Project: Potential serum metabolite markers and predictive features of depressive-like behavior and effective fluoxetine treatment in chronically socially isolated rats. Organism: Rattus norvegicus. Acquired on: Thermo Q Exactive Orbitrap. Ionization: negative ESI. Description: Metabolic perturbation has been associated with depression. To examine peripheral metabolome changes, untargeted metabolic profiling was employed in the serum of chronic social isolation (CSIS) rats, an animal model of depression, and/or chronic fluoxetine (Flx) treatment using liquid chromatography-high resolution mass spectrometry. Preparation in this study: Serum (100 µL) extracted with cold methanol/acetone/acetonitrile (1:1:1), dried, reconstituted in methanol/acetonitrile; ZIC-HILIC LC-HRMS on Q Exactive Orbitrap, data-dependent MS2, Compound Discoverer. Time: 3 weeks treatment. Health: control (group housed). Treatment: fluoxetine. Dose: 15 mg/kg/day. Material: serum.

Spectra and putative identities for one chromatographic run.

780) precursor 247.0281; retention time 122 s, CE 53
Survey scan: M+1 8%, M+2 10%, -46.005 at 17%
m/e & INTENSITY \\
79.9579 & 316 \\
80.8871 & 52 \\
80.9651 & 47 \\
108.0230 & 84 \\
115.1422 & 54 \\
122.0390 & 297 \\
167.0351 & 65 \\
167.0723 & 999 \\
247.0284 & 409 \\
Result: Ion formula C9H11O6S-; adduct and structure open. Class: Organic sulfuric acids and derivatives.
Fragment ions: 80.9651: HO3S-; 167.0351: C8H7O4- (loss of CH4O2S); 167.0723: C9H11O3- (loss of SO3); 247.0284: C9H11O6S- precursor

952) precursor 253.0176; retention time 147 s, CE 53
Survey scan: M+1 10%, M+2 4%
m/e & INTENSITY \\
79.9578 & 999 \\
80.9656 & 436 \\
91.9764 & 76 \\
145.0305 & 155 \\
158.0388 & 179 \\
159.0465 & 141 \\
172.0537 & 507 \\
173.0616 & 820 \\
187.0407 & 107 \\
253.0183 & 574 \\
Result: Ion formula C11H9O5S-; adduct and structure open. Class: Naphthalenes.
Fragment ions: 80.9656: HO3S-; 145.0305: C9H5O2-; 158.0388: C10H6O2-•; 159.0465: C10H7O2- (loss of CH2O3S); 172.0537: C11H8O2-•; 173.0616: C11H9O2- (loss of SO3); 187.0407: C11H7O3- (loss of H2O2S); 253.0183: C11H9O5S- precursor

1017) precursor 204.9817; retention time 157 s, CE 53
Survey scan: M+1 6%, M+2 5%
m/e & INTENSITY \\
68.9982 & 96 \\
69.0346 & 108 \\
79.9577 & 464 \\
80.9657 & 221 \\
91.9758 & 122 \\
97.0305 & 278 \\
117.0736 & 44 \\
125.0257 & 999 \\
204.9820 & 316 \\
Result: Best ion formula, uncertain: C6H5O6S-.
Fragment ions: 68.9982: C3HO2-; 69.0346: C4H5O-; 80.9657: HO3S-; 97.0305: C5H5O2-; 125.0257: C6H5O3- (loss of SO3); 204.9820: C6H5O6S- precursor

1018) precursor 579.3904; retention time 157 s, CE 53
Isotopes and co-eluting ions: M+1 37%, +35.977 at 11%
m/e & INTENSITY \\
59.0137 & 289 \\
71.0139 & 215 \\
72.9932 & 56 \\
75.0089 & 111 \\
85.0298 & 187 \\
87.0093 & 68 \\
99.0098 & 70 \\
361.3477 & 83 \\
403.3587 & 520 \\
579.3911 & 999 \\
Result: C33H55O8-; most likely C33H56O8 as [M-H]-. No structure assigned.
Possible structures for C33H56O8 [M-H]- (probability): CCCCCCCCCCCCCCCCCCCCCc1cc(O)cc(OC2OC(C(=O)O)C(O)C(O)C2O)c1 (in silico), p=0.19; other, p=0.81
Fragment ions: 59.0137: C2H3O2-; 71.0139: C3H3O2-; 72.9932: C2HO3-; 75.0089: C2H3O3-; 85.0298: C4H5O2-; 87.0093: C3H3O3-; 99.0098: C4H3O3-; 361.3477: C25H45O-; 403.3587: C27H47O2-; 579.3911: C33H55O8- precursor

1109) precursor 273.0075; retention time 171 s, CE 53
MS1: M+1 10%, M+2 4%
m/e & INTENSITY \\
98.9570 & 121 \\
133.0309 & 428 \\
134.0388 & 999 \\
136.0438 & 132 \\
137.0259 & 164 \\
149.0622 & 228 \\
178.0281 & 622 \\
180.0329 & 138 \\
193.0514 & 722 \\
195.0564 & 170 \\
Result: No confident match or formula.

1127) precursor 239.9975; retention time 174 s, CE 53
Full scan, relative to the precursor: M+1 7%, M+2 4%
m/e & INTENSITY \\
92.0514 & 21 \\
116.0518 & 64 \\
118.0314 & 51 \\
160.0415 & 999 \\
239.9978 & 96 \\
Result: C9H6NO5S-; most likely C9H7NO5S as [M-H]-. No structure assigned.
Fragment ions: 116.0518: C8H6N-; 160.0415: C9H6NO2- (loss of SO3); 239.9978: C9H6NO5S- precursor

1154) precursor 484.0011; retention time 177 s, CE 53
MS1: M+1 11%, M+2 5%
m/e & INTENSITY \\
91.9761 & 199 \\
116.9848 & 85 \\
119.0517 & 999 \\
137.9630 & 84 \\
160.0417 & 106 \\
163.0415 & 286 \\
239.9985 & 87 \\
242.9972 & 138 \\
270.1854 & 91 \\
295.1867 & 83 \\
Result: Not annotated.

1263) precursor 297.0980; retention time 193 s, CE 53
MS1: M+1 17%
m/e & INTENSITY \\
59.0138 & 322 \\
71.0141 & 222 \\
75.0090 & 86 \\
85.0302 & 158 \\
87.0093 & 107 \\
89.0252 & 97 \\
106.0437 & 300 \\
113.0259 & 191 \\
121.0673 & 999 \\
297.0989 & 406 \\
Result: C14H17O7-; most likely C14H18O7 as [M-H]-. No structure assigned. Class: Organooxygen compounds.
Possible structures for C14H18O7 [M-H]- (probability): 4-ethylphenol glucuronide, CCc1ccc(OC2OC(C(=O)O)C(O)C(O)C2O)cc1, p=0.17; 6-(3-ethylphenoxy)-3,4,5-trihydroxyoxane-2-carboxylic acid, CCc1cccc(OC2OC(C(=O)O)C(O)C(O)C2O)c1, p=0.05; CCc1ccccc1OC1OC(C(=O)O)C(O)C(O)C1O (in silico), p=0.03; other, p=0.75
Fragment ions: 59.0138: C2H3O2-; 71.0141: C3H3O2-; 75.0090: C2H3O3-; 85.0302: C4H5O2-; 87.0093: C3H3O3-; 89.0252: C3H5O3-; 106.0437: C7H6O-•; 121.0673: C8H9O-; 297.0989: C14H17O7- precursor

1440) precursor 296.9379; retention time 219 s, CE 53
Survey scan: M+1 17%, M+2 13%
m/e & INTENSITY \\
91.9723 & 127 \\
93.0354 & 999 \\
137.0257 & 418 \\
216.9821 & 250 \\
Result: C7H5O9S2-; most likely C7H6O9S2 as [M-H]-. No structure assigned.
Possible structures for C7H6O9S2 [M-H]- (probability): O=C(O)c1ccc(OS(=O)(=O)O)c(S(=O)(=O)O)c1 (in silico), p=0.09; sulfo 2-sulfooxybenzoate, O=C(OS(=O)(=O)O)c1ccccc1OS(=O)(=O)O, p=0.04; O=C(OS(=O)(=O)O)c1ccc(OS(=O)(=O)O)cc1 (in silico), p=0.03; other, p=0.84
Fragment ions: 93.0354: C6H5O-; 137.0257: C7H5O3-; 216.9821: C7H5O6S- (loss of SO3)

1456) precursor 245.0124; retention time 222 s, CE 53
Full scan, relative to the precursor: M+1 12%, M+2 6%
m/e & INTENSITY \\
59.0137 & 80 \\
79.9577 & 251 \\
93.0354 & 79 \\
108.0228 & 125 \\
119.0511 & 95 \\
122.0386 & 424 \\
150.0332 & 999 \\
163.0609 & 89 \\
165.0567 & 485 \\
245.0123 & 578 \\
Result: C9H9O6S-; most likely C9H10O6S as [M-H]-. No structure assigned.
Possible structures for C9H10O6S [M-H]- (probability): COc1cc(C(C)=O)ccc1OS(=O)(=O)O (in silico), p=0.13; Paeonol sulfate, COc1ccc(C(C)=O)c(OS(=O)(=O)O)c1, p=0.05; other, p=0.82
Fragment ions: 59.0137: C2H3O2-; 93.0354: C6H5O-; 108.0228: C6H4O2-•; 119.0511: C8H7O-; 122.0386: C7H6O2-•; 150.0332: C8H6O3-•; 165.0567: C9H9O3- (loss of SO3); 245.0123: C9H9O6S- precursor

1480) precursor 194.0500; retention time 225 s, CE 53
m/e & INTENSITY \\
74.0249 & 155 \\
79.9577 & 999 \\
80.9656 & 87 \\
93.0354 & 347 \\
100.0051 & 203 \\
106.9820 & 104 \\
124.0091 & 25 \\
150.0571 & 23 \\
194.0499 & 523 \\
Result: Ion formula C6H12NO4S-; adduct and structure open.
Fragment ions: 74.0249: C2H4NO2-; 80.9656: HO3S-; 93.0354: C6H5O-; 100.0051: C3H2NO3- (loss of C3H10OS); 106.9820: C2H3O3S- (loss of C4H9NO); 194.0499: C6H12NO4S- precursor

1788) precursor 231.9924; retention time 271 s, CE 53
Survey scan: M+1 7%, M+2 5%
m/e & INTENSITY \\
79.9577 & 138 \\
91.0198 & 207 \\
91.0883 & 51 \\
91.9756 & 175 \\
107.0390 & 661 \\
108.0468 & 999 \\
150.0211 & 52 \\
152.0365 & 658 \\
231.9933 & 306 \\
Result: C7H6NO6S-; most likely C7H7NO6S as [M-H]-. No structure assigned.
Possible structures for C7H7NO6S [M-H]- (probability): Nc1cc(C(=O)O)ccc1OS(=O)(=O)O (in silico), p=0.06; 3-amino-2-hydroxy-5-sulfobenzoic acid, Nc1cc(S(=O)(=O)O)cc(C(=O)O)c1O, p=0.06; Nc1ccc(C(=O)O)cc1OS(=O)(=O)O (in silico), p=0.06; other, p=0.82
Fragment ions: 107.0390: C6H5NO-•; 108.0468: C6H6NO-; 150.0211: C7H4NO3- (loss of H2O3S); 152.0365: C7H6NO3- (loss of SO3); 231.9933: C7H6NO6S- precursor

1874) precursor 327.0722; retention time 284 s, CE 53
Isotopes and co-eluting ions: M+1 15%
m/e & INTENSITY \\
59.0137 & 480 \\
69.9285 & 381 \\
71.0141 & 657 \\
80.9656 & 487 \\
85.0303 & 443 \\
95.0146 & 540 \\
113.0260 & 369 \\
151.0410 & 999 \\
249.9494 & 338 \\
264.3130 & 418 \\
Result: Ion formula C14H15O9-; adduct and structure open.
Possible structures for C14H16O9 [M-H]- (probability): CC(=O)c1ccc(OC2OC(C(=O)O)C(O)C(O)C2O)cc1O, p=0.13; C=Cc1cc(O)c(O)c(OC2OC(C(=O)O)C(O)C(O)C2O)c1, p=0.05; other, p=0.82
Fragment ions: 59.0137: C2H3O2-; 71.0141: C3H3O2-; 85.0303: C4H5O2-; 95.0146: C5H3O2-; 151.0410: C8H7O3-

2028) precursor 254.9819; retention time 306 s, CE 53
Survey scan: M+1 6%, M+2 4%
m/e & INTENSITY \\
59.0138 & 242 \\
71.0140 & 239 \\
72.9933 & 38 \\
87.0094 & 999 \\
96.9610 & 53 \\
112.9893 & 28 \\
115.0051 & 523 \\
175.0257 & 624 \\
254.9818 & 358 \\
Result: C6H7O9S-; most likely C6H8O9S as [M-H]-. No structure assigned.
Possible structures for C6H8O9S [M-H]- (probability): ascorbic acid 2-sulfate, O=C1OC(C(O)CO)C(O)=C1OS(=O)(=O)O, p=0.43; Ascorbic acid 3-sulfate, O=C1OC(C(O)CO)C(OS(=O)(=O)O)=C1O, p=0.20; other, p=0.37
Fragment ions: 59.0138: C2H3O2-; 71.0140: C3H3O2-; 87.0094: C3H3O3-; 96.9610: HO4S-; 115.0051: C4H3O4-; 175.0257: C6H7O6- (loss of SO3); 254.9818: C6H7O9S- precursor

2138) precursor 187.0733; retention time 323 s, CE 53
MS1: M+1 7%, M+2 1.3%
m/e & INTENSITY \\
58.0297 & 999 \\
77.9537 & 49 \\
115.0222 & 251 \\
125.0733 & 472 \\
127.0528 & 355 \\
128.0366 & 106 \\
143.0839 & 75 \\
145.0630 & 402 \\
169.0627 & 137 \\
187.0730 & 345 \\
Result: Ion formula C7H11N2O4-; adduct and structure open. Class: Carboxylic acids and derivatives.
Fragment ions: 58.0297: C2H4NO-; 125.0733: C6H9N2O- (loss of CH2O3); 128.0366: C5H6NO3- (loss of C2H5NO); 143.0839: C6H11N2O2- (loss of CO2); 145.0630: C5H9N2O3- (loss of C2H2O); 169.0627: C7H9N2O3- (loss of H2O); 187.0730: C7H11N2O4- precursor

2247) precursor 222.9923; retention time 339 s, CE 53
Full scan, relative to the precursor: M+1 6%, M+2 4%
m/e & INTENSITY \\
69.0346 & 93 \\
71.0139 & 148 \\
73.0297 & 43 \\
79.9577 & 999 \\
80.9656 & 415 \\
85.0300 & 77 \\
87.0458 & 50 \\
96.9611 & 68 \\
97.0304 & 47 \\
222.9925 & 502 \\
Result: C6H7O7S-; most likely C6H8O7S as [M-H]-. No structure assigned.
Fragment ions: 69.0346: C4H5O-; 71.0139: C3H3O2-; 73.0297: C3H5O2-; 80.9656: HO3S-; 85.0300: C4H5O2-; 87.0458: C4H7O2-; 96.9611: HO4S-; 97.0304: C5H5O2-; 222.9925: C6H7O7S- precursor

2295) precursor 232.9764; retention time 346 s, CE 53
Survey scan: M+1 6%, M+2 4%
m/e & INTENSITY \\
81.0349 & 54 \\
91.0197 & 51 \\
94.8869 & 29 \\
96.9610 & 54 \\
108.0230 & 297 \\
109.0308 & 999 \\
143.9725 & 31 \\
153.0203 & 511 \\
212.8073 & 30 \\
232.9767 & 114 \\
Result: Ion formula C7H5O7S-; adduct and structure open. Class: Organic sulfuric acids and derivatives.
Fragment ions: 81.0349: C5H5O-; 96.9610: HO4S-; 108.0230: C6H4O2-•; 109.0308: C6H5O2-; 153.0203: C7H5O4- (loss of SO3); 232.9767: C7H5O7S- precursor

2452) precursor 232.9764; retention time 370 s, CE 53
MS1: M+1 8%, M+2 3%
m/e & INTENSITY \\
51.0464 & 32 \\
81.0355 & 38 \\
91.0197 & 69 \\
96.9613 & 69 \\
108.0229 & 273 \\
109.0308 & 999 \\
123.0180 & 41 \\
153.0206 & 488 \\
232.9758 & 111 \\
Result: Ion formula C7H5O7S-; adduct and structure open. Class: Organic sulfuric acids and derivatives.
Fragment ions: 96.9613: HO4S-; 108.0229: C6H4O2-•; 109.0308: C6H5O2-; 153.0206: C7H5O4- (loss of SO3); 232.9758: C7H5O7S- precursor

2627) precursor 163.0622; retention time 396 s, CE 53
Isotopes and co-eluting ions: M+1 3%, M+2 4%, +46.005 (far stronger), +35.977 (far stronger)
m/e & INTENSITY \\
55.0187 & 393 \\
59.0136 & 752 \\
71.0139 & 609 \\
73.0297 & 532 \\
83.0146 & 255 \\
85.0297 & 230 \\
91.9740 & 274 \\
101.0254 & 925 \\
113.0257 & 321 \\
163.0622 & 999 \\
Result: Ion formula C6H11O5-; adduct and structure open.
Fragment ions: 55.0187: C3H3O-; 59.0136: C2H3O2-; 71.0139: C3H3O2- (loss of C3H8O3); 73.0297: C3H5O2- (loss of C3H6O3); 83.0146: C4H3O2- (loss of C2H8O3); 85.0297: C4H5O2- (loss of C2H6O3); 101.0254: C4H5O3- (loss of C2H6O2); 113.0257: C5H5O3- (loss of CH6O2); 163.0622: C6H11O5- precursor

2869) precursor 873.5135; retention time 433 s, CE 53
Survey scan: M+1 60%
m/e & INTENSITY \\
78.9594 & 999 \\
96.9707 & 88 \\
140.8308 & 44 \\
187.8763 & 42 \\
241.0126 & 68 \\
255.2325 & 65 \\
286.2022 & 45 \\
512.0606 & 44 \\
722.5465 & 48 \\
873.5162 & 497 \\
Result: No confident match or formula.

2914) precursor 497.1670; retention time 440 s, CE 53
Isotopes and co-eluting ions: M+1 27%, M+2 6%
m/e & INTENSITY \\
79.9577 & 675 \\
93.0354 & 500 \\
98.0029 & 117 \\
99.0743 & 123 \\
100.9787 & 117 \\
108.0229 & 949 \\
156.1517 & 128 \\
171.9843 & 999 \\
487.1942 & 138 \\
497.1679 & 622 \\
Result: C24H33O7S2-; most likely C24H34O7S2 as [M-H]-. No structure assigned. Class: Benzene and substituted derivatives.
Possible structures for C24H34O7S2 [M-H]- (probability): 4-dodecyl-2-(4-sulfophenoxy)benzenesulfonic acid, CCCCCCCCCCCCc1ccc(S(=O)(=O)O)c(Oc2ccc(S(=O)(=O)O)cc2)c1, p=0.22; 2-dodecyl-4-(4-sulfophenoxy)benzenesulfonic acid, CCCCCCCCCCCCc1cc(Oc2ccc(S(=O)(=O)O)cc2)ccc1S(=O)(=O)O, p=0.07; 2-dodecyl-6-(4-sulfophenoxy)benzenesulfonic acid, CCCCCCCCCCCCc1cccc(Oc2ccc(S(=O)(=O)O)cc2)c1S(=O)(=O)O, p=0.07; 2-dodecyl-3-(2-sulfophenoxy)benzenesulfonic acid, CCCCCCCCCCCCc1c(Oc2ccccc2S(=O)(=O)O)cccc1S(=O)(=O)O, p=0.05; 5-dodecyl-2-(4-sulfophenoxy)benzenesulfonic acid, CCCCCCCCCCCCc1ccc(Oc2ccc(S(=O)(=O)O)cc2)c(S(=O)(=O)O)c1, p=0.04; other, p=0.55
Fragment ions: 93.0354: C6H5O-; 108.0229: C6H4O2-•; 171.9843: C6H4O4S-•; 497.1679: C24H33O7S2- precursor

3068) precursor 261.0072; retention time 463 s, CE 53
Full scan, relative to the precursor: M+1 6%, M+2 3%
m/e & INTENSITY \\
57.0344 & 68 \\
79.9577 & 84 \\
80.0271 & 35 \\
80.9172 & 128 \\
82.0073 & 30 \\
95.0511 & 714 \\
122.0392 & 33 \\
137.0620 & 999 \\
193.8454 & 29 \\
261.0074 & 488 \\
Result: C9H9O7S-; most likely C9H10O7S as [M-H]-. No structure assigned.
Possible structures for C9H10O7S [M-H]- (probability): 3-(3-hydroxy-5-sulfooxyphenyl)propanoic acid, O=C(O)CCc1cc(O)cc(OS(=O)(=O)O)c1, p=0.17; other, p=0.83
Fragment ions: 57.0344: C3H5O-; 95.0511: C6H7O-; 137.0620: C8H9O2-; 261.0074: C9H9O7S- precursor

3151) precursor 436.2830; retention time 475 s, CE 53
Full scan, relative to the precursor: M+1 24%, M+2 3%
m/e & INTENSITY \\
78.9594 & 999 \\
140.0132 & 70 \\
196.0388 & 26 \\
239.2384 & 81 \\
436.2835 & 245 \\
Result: C21H43NO6P-; most likely C21H44NO6P as [M-H]-. No structure assigned.
Fragment ions: 78.9594: O3P-; 140.0132: C2H7NO4P-; 239.2384: C16H31O-; 436.2835: C21H43NO6P- precursor

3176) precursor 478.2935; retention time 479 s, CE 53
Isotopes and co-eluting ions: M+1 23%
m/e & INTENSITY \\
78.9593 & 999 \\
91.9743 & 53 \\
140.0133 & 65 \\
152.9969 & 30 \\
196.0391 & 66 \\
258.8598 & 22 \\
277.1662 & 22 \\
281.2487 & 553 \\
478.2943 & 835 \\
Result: [M-H]- of LPE 18:1, C23H46NO7P (rule-based lipid annotation).
Fragment ions: 78.9593: O3P-; 140.0133: C2H7NO4P-; 196.0391: C5H11NO5P-; 281.2487: C18H33O2-; 478.2943: C23H45NO7P- precursor

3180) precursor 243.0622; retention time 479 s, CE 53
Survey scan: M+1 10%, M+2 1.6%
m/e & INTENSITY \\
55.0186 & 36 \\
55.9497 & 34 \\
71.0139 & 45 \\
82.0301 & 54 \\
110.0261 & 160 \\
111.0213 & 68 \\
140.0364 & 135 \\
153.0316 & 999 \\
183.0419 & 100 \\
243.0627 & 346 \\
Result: Putatively Pseudouridine (C9H12N2O6, [M-H]-): C(O)C1OC(c2cnc(O)nc2O)C(O)C1O. Class: Nucleosides, nucleotides, and analogues > Nucleoside and nucleotide analogues.
Fragment ions: 111.0213: C4H3N2O2-; 140.0364: C6H6NO3-; 153.0316: C6H5N2O3- (loss of C3H6O3); 183.0419: C7H7N2O4- (loss of C2H4O2); 243.0627: C9H11N2O6- precursor

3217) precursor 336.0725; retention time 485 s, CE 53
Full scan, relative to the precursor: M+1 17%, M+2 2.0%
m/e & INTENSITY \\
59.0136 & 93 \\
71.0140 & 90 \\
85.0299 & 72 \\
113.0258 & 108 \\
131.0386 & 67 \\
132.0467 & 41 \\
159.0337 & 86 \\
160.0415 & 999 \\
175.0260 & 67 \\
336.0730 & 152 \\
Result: Level 3: related to the [M-H]- ion of Indoxyl-beta-glucuronide, O=C(O)C1OC(Oc2c[nH]c3ccccc23)C(O)C(O)C1O, with +CO (+27.9949 Da). Formula C15H15NO8, [M-H]-. Treat the relationship as a lead only.
Fragment ions: 59.0136: C2H3O2-; 71.0140: C3H3O2-; 85.0299: C4H5O2-; 132.0467: C8H6NO-; 160.0415: C9H6NO2-; 175.0260: C6H7O6-; 336.0730: C15H14NO8- precursor

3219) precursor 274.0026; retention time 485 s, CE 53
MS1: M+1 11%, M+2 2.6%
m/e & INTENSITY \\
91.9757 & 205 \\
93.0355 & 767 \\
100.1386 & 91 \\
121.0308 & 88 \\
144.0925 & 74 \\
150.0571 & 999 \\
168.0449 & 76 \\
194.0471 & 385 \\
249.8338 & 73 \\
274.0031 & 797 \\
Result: C9H8NO7S-; most likely C9H9NO7S as [M-H]-. No structure assigned. Class: Carboxylic acids and derivatives.
Possible structures for C9H9NO7S [M-H]- (probability): 4-Hydroxyhippuric acid sulfate, O=C(O)CNC(=O)c1cccc(OS(=O)(=O)O)c1, p=0.26; other, p=0.74
Fragment ions: 93.0355: C6H5O-; 121.0308: C7H5O2-; 150.0571: C8H8NO2-; 194.0471: C9H8NO4- (loss of SO3); 274.0031: C9H8NO7S- precursor

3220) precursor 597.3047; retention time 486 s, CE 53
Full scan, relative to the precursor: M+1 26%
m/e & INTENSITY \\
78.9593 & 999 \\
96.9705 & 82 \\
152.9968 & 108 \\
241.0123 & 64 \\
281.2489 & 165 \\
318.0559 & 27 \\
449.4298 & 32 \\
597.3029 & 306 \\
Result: lysophosphatidylinositol; LPI 18:1; C27H51O12P; [M-H]-.
Fragment ions: 78.9593: O3P-; 96.9705: H2O4P-; 152.9968: C3H6O5P-; 241.0123: C6H10O8P-; 281.2489: C18H33O2-; 597.3029: C27H50O12P- precursor

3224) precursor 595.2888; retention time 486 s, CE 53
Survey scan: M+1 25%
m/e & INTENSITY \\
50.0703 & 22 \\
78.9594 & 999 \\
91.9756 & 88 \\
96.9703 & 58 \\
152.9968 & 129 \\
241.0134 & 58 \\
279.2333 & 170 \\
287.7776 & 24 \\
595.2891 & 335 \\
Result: Fragments are those of a lysophosphatidylinositol. Mass fits LPI 18:2, C27H49O12P, as [M-H]-.
Fragment ions: 78.9594: O3P-; 96.9703: H2O4P-; 152.9968: C3H6O5P-; 241.0134: C6H10O8P-; 279.2333: C18H31O2-; 595.2891: C27H48O12P- precursor

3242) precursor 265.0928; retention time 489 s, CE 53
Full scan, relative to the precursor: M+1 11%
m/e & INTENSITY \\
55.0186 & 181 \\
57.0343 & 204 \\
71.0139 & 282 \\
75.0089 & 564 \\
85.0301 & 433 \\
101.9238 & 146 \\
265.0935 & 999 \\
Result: C10H17O8-; most likely C10H18O8 as [M-H]-. No structure assigned.
Fragment ions: 55.0186: C3H3O-; 57.0343: C3H5O-; 71.0139: C3H3O2-; 75.0089: C2H3O3-; 85.0301: C4H5O2-; 265.0935: C10H17O8- precursor
